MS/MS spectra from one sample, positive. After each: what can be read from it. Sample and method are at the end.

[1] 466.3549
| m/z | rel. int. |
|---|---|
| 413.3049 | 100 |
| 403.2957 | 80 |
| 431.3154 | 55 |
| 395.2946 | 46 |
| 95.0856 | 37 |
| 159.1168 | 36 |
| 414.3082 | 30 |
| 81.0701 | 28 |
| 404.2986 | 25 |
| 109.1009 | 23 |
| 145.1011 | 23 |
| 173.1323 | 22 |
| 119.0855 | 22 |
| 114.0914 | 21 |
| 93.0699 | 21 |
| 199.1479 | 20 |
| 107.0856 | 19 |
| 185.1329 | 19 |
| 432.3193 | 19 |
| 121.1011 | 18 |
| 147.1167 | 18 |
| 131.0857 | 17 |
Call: Composition C27H48NO5+; not identified further. tR 280 s.
Peak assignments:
  m/z 431.3154 C27H43O4+ loss of H2O + NH3
  m/z 413.3049 C27H41O3+ loss of 2 H2O + NH3
  m/z 395.2946 C27H39O2+ loss of H9NO3
  m/z 199.1479 C15H19+
  m/z 185.1329 C14H17+
  m/z 173.1323 C13H17+
  m/z 159.1168 C12H15+
  m/z 147.1167 C11H15+
  m/z 145.1011 C11H13+
  m/z 131.0857 C10H11+
  m/z 119.0855 C9H11+
  m/z 109.1009 C8H13+
  m/z 107.0856 C8H11+
  m/z 95.0856 C7H11+
  m/z 93.0699 C7H9+
  m/z 81.0701 C6H9+

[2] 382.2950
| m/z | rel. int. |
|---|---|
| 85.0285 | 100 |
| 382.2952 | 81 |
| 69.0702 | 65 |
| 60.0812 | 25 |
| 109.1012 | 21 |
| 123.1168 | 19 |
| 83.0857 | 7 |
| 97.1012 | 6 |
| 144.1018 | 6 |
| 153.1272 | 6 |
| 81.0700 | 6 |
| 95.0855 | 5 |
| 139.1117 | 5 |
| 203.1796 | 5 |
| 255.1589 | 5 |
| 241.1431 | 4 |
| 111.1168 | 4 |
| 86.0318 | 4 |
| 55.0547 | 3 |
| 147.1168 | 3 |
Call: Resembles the [M+H]+ spectrum of CAR 18:2 (m/z 424.3421); the precursor differs by -C3H6. Formula C22H39NO4, [M+H]+. Probably C3H6 fewer (shorter chain); the site is not known. The link is tentative. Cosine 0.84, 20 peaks. tR 280 s.
Peak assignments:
  m/z 382.2952 C22H40NO4+ precursor
  m/z 203.1796 C15H23+
  m/z 147.1168 C11H15+
  m/z 144.1018 C7H14NO2+
  m/z 123.1168 C9H15+
  m/z 111.1168 C8H15+
  m/z 109.1012 C8H13+
  m/z 97.1012 C7H13+
  m/z 95.0855 C7H11+
  m/z 85.0285 C4H5O2+
  m/z 83.0857 C6H11+
  m/z 81.0700 C6H9+
  m/z 69.0702 C5H9+
  m/z 60.0812 C3H10N+
  m/z 55.0547 C4H7+

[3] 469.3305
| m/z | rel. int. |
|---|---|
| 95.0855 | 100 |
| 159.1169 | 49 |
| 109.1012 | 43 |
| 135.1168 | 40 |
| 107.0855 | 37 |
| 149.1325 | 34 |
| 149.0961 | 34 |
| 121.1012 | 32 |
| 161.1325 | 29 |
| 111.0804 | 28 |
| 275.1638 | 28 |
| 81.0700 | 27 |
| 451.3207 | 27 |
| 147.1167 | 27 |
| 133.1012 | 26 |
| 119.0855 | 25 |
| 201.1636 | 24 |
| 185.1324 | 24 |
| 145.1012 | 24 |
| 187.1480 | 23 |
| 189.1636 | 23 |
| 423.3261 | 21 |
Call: Composition C30H45O4+; not identified further. tR 280 s.
Peak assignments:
  m/z 451.3207 C30H43O3+ loss of H2O
  m/z 423.3261 C29H43O2+ loss of CH2O2
  m/z 275.1638 C17H23O3+
  m/z 201.1636 C15H21+
  m/z 189.1636 C14H21+
  m/z 187.1480 C14H19+
  m/z 185.1324 C14H17+
  m/z 161.1325 C12H17+
  m/z 159.1169 C12H15+
  m/z 149.1325 C11H17+
  m/z 149.0961 C10H13O+
  m/z 147.1167 C11H15+
  m/z 145.1012 C11H13+
  m/z 135.1168 C10H15+
  m/z 133.1012 C10H13+
  m/z 119.0855 C9H11+
  m/z 111.0804 C7H11O+
  m/z 109.1012 C8H13+
  m/z 107.0855 C8H11+
  m/z 95.0855 C7H11+
  m/z 81.0700 C6H9+

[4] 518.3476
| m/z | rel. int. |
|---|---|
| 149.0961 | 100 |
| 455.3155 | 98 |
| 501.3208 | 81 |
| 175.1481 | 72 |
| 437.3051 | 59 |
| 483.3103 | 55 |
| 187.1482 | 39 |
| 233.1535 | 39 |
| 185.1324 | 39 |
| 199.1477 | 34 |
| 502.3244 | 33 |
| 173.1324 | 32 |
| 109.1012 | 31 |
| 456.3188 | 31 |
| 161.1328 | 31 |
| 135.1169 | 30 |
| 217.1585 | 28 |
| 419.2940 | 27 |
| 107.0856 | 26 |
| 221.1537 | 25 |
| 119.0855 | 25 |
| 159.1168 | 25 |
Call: Ion C30H48NO6+, likely [M+NH4]+ of C30H44O6; structure open. tR 280 s.
Peak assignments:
  m/z 501.3208 C30H45O6+ loss of NH3
  m/z 483.3103 C30H43O5+ loss of H2O + NH3
  m/z 455.3155 C29H43O4+ loss of CH5NO2
  m/z 437.3051 C29H41O3+ loss of CH7NO3
  m/z 419.2940 C29H39O2+ loss of CH9NO4
  m/z 233.1535 C15H21O2+
  m/z 221.1537 C14H21O2+
  m/z 217.1585 C15H21O+
  m/z 199.1477 C15H19+
  m/z 187.1482 C14H19+
  m/z 185.1324 C14H17+
  m/z 175.1481 C13H19+
  m/z 173.1324 C13H17+
  m/z 161.1328 C12H17+
  m/z 159.1168 C12H15+
  m/z 149.0961 C10H13O+
  m/z 135.1169 C10H15+
  m/z 119.0855 C9H11+
  m/z 109.1012 C8H13+
  m/z 107.0856 C8H11+

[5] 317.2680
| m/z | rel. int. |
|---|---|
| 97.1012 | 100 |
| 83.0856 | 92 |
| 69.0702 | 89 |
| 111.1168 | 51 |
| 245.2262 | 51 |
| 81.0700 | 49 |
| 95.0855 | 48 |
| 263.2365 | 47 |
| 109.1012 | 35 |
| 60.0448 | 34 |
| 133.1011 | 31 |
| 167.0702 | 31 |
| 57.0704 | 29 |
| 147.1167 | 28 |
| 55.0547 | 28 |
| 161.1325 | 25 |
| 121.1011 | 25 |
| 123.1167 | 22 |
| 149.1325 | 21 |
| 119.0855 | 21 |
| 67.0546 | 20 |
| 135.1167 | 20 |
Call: Ion C18H37O4+, likely [M+H]+ of C18H36O4; structure open. Class: Fatty Acyls. tR 282 s.
Peak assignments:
  m/z 263.2365 C18H31O+ loss of 3 H2O
  m/z 245.2262 C18H29+ loss of H8O4
  m/z 161.1325 C12H17+
  m/z 149.1325 C11H17+
  m/z 147.1167 C11H15+
  m/z 135.1167 C10H15+
  m/z 133.1011 C10H13+
  m/z 123.1167 C9H15+
  m/z 119.0855 C9H11+
  m/z 111.1168 C8H15+
  m/z 109.1012 C8H13+
  m/z 97.1012 C7H13+
  m/z 95.0855 C7H11+
  m/z 83.0856 C6H11+
  m/z 81.0700 C6H9+
  m/z 69.0702 C5H9+
  m/z 67.0546 C5H7+
  m/z 57.0704 C4H9+
  m/z 55.0547 C4H7+

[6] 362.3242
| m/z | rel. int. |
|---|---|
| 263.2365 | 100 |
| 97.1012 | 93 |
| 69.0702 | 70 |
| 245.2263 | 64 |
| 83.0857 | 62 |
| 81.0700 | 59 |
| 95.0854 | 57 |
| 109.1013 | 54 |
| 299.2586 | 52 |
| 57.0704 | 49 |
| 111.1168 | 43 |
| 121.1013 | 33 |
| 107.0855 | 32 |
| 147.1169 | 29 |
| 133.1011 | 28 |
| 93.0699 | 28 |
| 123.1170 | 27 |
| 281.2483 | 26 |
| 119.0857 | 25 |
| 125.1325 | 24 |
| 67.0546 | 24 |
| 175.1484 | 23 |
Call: Ion C20H44NO4+, likely [M+NH4]+ of C20H40O4; structure open. Class: Fatty Acyls. tR 282 s.
Peak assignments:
  m/z 299.2586 C18H35O3+ loss of C2H9NO
  m/z 281.2483 C18H33O2+ loss of C2H11NO2
  m/z 263.2365 C18H31O+ loss of C2H13NO3
  m/z 245.2263 C18H29+
  m/z 175.1484 C13H19+
  m/z 147.1169 C11H15+
  m/z 133.1011 C10H13+
  m/z 125.1325 C9H17+
  m/z 123.1170 C9H15+
  m/z 119.0857 C9H11+
  m/z 111.1168 C8H15+
  m/z 109.1013 C8H13+
  m/z 107.0855 C8H11+
  m/z 97.1012 C7H13+
  m/z 95.0854 C7H11+
  m/z 93.0699 C7H9+
  m/z 83.0857 C6H11+
  m/z 81.0700 C6H9+
  m/z 69.0702 C5H9+
  m/z 67.0546 C5H7+
  m/z 57.0704 C4H9+

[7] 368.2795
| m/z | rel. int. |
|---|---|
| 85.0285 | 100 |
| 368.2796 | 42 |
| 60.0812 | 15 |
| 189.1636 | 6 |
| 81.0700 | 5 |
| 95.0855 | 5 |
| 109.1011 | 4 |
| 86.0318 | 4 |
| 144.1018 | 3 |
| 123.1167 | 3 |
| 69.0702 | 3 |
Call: [M+H]+ of CAR 14:2, C21H37NO4 (rule-based lipid annotation). tR 283 s.
Peak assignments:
  m/z 368.2796 C21H38NO4+ precursor
  m/z 189.1636 C14H21+
  m/z 109.1011 C8H13+
  m/z 95.0855 C7H11+
  m/z 85.0285 C4H5O2+
  m/z 81.0700 C6H9+
  m/z 60.0812 C3H10N+

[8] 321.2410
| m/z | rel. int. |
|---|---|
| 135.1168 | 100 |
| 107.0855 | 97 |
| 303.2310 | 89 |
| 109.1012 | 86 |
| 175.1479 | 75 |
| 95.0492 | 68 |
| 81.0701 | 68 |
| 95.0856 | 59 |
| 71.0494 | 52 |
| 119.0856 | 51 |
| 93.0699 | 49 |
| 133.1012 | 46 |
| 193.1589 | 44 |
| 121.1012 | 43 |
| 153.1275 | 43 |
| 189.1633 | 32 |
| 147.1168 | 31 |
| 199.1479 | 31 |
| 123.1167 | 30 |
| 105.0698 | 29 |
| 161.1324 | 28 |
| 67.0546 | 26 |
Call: Ion C20H33O3+, likely [M+H]+ of C20H32O3; structure open. tR 283 s.
Peak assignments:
  m/z 303.2310 C20H31O2+ loss of H2O
  m/z 193.1589 C13H21O+
  m/z 189.1633 C14H21+
  m/z 175.1479 C13H19+
  m/z 161.1324 C12H17+
  m/z 153.1275 C10H17O+
  m/z 147.1168 C11H15+
  m/z 135.1168 C10H15+
  m/z 133.1012 C10H13+
  m/z 123.1167 C9H15+
  m/z 119.0856 C9H11+
  m/z 109.1012 C8H13+
  m/z 107.0855 C8H11+
  m/z 105.0698 C8H9+
  m/z 95.0856 C7H11+
  m/z 95.0492 C6H7O+
  m/z 93.0699 C7H9+
  m/z 81.0701 C6H9+
  m/z 71.0494 C4H7O+
  m/z 67.0546 C5H7+

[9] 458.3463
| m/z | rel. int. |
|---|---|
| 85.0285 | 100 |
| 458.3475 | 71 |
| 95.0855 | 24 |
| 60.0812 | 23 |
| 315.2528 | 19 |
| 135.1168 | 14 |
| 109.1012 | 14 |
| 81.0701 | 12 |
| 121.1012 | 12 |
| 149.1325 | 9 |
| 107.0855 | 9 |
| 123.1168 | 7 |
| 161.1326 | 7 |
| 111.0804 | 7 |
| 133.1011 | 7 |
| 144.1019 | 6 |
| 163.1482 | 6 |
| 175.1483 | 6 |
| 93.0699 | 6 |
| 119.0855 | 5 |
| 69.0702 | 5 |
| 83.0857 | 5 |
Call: Lipid: CAR 18:1;O2 (C25H47NO6, [M+H]+). tR 284 s.
Peak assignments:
  m/z 458.3475 C25H48NO6+ precursor
  m/z 315.2528 C18H35O4+
  m/z 175.1483 C13H19+
  m/z 163.1482 C12H19+
  m/z 161.1326 C12H17+
  m/z 149.1325 C11H17+
  m/z 144.1019 C7H14NO2+
  m/z 135.1168 C10H15+
  m/z 133.1011 C10H13+
  m/z 123.1168 C9H15+
  m/z 119.0855 C9H11+
  m/z 111.0804 C7H11O+
  m/z 109.1012 C8H13+
  m/z 107.0855 C8H11+
  m/z 95.0855 C7H11+
  m/z 93.0699 C7H9+
  m/z 85.0285 C4H5O2+
  m/z 83.0857 C6H11+
  m/z 81.0701 C6H9+
  m/z 69.0702 C5H9+
  m/z 60.0812 C3H10N+

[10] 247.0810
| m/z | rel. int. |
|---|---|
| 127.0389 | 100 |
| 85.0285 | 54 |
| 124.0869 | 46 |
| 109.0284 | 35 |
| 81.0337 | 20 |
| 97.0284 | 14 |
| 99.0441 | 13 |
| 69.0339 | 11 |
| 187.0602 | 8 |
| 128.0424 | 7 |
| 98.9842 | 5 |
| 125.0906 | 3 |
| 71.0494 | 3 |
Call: Composition C10H15O7+; not identified further. tR 285 s.
Peak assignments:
  m/z 187.0602 C8H11O5+ loss of C2H4O2
  m/z 127.0389 C6H7O3+
  m/z 109.0284 C6H5O2+
  m/z 99.0441 C5H7O2+
  m/z 97.0284 C5H5O2+
  m/z 85.0285 C4H5O2+
  m/z 81.0337 C5H5O+
  m/z 69.0339 C4H5O+

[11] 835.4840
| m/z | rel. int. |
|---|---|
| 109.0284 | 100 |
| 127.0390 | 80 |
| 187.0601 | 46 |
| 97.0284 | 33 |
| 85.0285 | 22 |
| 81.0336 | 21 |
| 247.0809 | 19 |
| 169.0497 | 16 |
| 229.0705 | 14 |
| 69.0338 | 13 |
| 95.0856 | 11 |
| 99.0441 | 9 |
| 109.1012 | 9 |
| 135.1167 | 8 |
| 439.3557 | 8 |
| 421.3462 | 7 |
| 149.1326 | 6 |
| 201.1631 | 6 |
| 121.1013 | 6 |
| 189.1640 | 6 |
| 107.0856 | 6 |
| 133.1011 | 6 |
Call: Composition C45H71O14+; not identified further. tR 285 s.
Peak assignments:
  m/z 439.3557 C30H47O2+
  m/z 421.3462 C30H45O+
  m/z 247.0809 C10H15O7+
  m/z 229.0705 C10H13O6+
  m/z 201.1631 C15H21+
  m/z 189.1640 C14H21+
  m/z 187.0601 C8H11O5+
  m/z 169.0497 C8H9O4+
  m/z 149.1326 C11H17+
  m/z 135.1167 C10H15+
  m/z 133.1011 C10H13+
  m/z 127.0390 C6H7O3+
  m/z 109.1012 C8H13+
  m/z 109.0284 C6H5O2+
  m/z 107.0856 C8H11+
  m/z 99.0441 C5H7O2+
  m/z 97.0284 C5H5O2+
  m/z 95.0856 C7H11+
  m/z 85.0285 C4H5O2+
  m/z 81.0336 C5H5O+
  m/z 69.0338 C4H5O+

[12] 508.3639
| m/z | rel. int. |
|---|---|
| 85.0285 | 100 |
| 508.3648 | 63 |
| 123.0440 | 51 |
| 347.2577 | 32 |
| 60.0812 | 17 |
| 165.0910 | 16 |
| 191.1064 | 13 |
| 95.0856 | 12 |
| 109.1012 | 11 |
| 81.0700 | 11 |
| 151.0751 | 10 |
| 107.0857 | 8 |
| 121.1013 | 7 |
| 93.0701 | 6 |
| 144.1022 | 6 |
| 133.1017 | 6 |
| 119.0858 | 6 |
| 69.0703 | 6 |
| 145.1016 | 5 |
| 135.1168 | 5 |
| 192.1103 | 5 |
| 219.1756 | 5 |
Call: CAR 22:4;O2, C29H49NO6, [M+H]+; acylcarnitine by its class-specific fragments. The places of the oxygens and of any double bond are not determined. tR 287 s.
Peak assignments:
  m/z 508.3648 C29H50NO6+ precursor
  m/z 347.2577 C22H35O3+
  m/z 219.1756 C15H23O+
  m/z 191.1064 C12H15O2+
  m/z 165.0910 C10H13O2+
  m/z 151.0751 C9H11O2+
  m/z 145.1016 C11H13+
  m/z 144.1022 C7H14NO2+
  m/z 135.1168 C10H15+
  m/z 133.1017 C10H13+
  m/z 123.0440 C7H7O2+
  m/z 119.0858 C9H11+
  m/z 109.1012 C8H13+
  m/z 107.0857 C8H11+
  m/z 95.0856 C7H11+
  m/z 93.0701 C7H9+
  m/z 85.0285 C4H5O2+
  m/z 81.0700 C6H9+
  m/z 69.0703 C5H9+
  m/z 60.0812 C3H10N+

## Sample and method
Source: Mus musculus
Mass spectrometer: Q Exactive
Study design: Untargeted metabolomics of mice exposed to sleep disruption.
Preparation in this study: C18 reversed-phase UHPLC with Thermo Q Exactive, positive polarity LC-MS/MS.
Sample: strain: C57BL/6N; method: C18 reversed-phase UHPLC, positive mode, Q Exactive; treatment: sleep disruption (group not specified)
Study: ONR MouseStudy
